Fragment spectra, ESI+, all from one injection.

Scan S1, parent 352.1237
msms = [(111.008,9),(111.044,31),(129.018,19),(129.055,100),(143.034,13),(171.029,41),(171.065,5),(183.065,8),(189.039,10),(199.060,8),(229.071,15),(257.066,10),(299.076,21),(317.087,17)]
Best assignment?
The ion is C13H22NO10+. Elutes at 293 s.
Fragment ions: 317.087 C13H17O9+; 299.076 C13H15O8+; 257.066 C11H13O7+; 229.071 C10H13O6+; 199.060 C9H11O5+; 189.039 C7H9O6+; 183.065 C9H11O4+; 171.065 C8H11O4+; 171.029 C7H7O5+; 143.034 C6H7O4+; 129.055 C6H9O3+; 129.018 C5H5O4+; 111.044 C6H7O2+; 111.008 C5H3O3+

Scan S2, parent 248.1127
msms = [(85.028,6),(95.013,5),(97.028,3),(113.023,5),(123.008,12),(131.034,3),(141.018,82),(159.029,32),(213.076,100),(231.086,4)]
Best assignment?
C10H18NO6+; most likely C10H14O6 as [M+NH4]+. No structure assigned. Elutes at 294 s.
Fragment ions: 231.086 C10H15O6+; 213.076 C10H13O5+; 159.029 C6H7O5+; 113.023 C5H5O3+; 95.013 C5H3O2+; 85.028 C4H5O2+
Candidates for C10H14O6 [M+NH4]+, with the chance of each: CCC1(C)OC2OC3C(O)C(=O)OC3C2O1: 0.22; CC(C)C1OCC(C2OC(=O)C(O)=C2O)O1: 0.06; 3,4-dihydroxy-2-(2-propyl-1,3-dioxolan-4-yl)-2H-furan-5-one, CCCC1OCC(C2OC(=O)C(O)=C2O)O1: 0.05; CCC1(C)OCC(C2OC(=O)C(O)=C2O)O1: 0.03; other: 0.64

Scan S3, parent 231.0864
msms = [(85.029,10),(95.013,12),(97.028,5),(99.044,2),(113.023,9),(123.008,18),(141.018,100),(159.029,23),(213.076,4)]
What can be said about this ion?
The ion is C10H15O6+. Elutes at 294 s.
Fragment ions: 213.076 C10H13O5+; 159.029 C6H7O5+; 141.018 C6H5O4+; 113.023 C5H5O3+; 97.028 C5H5O2+; 95.013 C5H3O2+; 85.029 C4H5O2+

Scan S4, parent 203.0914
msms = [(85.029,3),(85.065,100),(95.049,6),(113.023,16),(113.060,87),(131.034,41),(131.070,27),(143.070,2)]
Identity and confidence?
The ion is C9H15O5+. Elutes at 295 s.
Fragment ions: 131.070 C6H11O3+; 131.034 C5H7O4+; 113.060 C6H9O2+; 113.023 C5H5O3+; 95.049 C6H7O+; 85.065 C5H9O+

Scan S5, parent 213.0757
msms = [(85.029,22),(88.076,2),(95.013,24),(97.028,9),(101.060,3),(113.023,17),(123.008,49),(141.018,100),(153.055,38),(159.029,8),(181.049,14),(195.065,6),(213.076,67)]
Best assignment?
The ion is C10H13O5+. Elutes at 297 s.
Fragment ions: 213.076 precursor; 195.065 C10H11O4+; 181.049 C9H9O4+; 159.029 C6H7O5+; 153.055 C8H9O3+; 141.018 C6H5O4+; 113.023 C5H5O3+; 97.028 C5H5O2+; 95.013 C5H3O2+; 85.029 C4H5O2+

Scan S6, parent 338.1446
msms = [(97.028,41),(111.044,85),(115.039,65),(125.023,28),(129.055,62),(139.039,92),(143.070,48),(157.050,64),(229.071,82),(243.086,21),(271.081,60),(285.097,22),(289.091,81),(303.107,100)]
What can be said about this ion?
C13H24NO9+; most likely C13H20O9 as [M+NH4]+. No structure assigned. Elutes at 297 s.
Fragment ions: 303.107 C13H19O8+; 289.091 C12H17O8+; 285.097 C13H17O7+; 271.081 C12H15O7+; 243.086 C11H15O6+; 229.071 C10H13O6+; 157.050 C7H9O4+; 143.070 C7H11O3+; 139.039 C7H7O3+; 129.055 C6H9O3+; 125.023 C6H5O3+; 115.039 C5H7O3+; 111.044 C6H7O2+; 97.028 C5H5O2+

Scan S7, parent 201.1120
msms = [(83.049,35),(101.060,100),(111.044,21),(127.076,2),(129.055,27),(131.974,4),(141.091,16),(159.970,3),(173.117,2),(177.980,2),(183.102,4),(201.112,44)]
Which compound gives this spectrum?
The ion is C10H17O4+. Elutes at 299 s.
Fragment ions: 201.112 precursor; 183.102 C10H15O3+; 141.091 C8H13O2+; 129.055 C6H9O3+; 111.044 C6H7O2+; 101.060 C5H9O2+; 83.049 C5H7O+

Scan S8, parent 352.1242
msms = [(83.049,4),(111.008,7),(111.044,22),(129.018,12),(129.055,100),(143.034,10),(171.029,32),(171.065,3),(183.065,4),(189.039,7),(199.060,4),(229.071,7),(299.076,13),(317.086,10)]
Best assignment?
The ion is C13H22NO10+. Elutes at 299 s.
Fragment ions: 317.086 C13H17O9+; 299.076 C13H15O8+; 229.071 C10H13O6+; 199.060 C9H11O5+; 189.039 C7H9O6+; 183.065 C9H11O4+; 171.029 C7H7O5+; 143.034 C6H7O4+; 129.055 C6H9O3+; 129.018 C5H5O4+; 111.044 C6H7O2+; 111.008 C5H3O3+

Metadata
Organism: Serratia plymuthica
Acquired on: Q-Exactive
Preparation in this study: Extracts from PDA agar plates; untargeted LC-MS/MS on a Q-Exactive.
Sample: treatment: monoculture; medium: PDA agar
Study: Fusarium - Serratia Interaction
MassIVE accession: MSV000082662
